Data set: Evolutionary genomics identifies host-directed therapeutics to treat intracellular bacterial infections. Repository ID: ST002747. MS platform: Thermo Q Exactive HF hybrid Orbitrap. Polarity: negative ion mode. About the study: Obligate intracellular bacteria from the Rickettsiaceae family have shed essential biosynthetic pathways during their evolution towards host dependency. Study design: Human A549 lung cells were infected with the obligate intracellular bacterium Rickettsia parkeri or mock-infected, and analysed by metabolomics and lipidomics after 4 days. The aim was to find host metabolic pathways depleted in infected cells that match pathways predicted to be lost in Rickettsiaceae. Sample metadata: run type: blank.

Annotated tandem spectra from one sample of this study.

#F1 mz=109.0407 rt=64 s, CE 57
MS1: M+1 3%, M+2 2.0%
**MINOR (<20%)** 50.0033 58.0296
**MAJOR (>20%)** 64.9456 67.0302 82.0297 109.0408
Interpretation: Ion C5H5N2O-, likely [M-H]- of C5H6N2O; structure open. Estimated probability 0.99.
Assigned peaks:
  50.0033 C3N- (loss of C2H5NO)
  67.0302 C3H3N2- (loss of C2H2O)
  82.0297 C4H4NO- (loss of HCN)
  109.0408 C5H5N2O- (precursor)
Structure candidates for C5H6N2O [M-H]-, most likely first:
  N-[(Z)-2-cyanoethenyl]acetamide, CC(=O)NC=CC#N: 0.50
  N-(1-cyanoethenyl)acetamide, C=C(C#N)NC(C)=O: 0.12
  1-Acetylimidazole, CC(=O)n1ccnc1: 0.04
  not listed: 0.34

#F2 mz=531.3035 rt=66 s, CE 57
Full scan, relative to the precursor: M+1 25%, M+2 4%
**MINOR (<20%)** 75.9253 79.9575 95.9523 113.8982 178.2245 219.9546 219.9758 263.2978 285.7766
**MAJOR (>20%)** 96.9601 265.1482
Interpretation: Ion formula C24H51O8S2-; adduct and structure open. Likely class: Organic sulfuric acids and derivatives. Another ion of the same compound would help confirm this. Estimated probability 0.98.
Assigned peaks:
  96.9601 HO4S-
  265.1482 C12H25O4S-

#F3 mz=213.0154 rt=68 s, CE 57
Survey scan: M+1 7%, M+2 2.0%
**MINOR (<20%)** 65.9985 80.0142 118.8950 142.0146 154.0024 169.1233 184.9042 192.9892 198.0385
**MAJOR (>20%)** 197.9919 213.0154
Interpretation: Ion C7H5N2O6-, likely [M-H]- of C7H6N2O6; structure open. Estimated probability 0.91.
Assigned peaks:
  142.0146 C5H4NO4- (loss of C2HNO2)
  213.0154 C7H5N2O6- (precursor)
Structure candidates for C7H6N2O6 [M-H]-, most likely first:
  2-Methoxy-4,6-dinitrophenol, COc1cc([N+](=O)[O-])cc([N+](=O)[O-])c1O: 0.10
  3,5-dinitroguaiacol, COc1c(O)cc([N+](=O)[O-])cc1[N+](=O)[O-]: 0.06
  2-methoxy-3,4-dinitrophenol, COc1c(O)ccc([N+](=O)[O-])c1[N+](=O)[O-]: 0.04
  not listed: 0.80
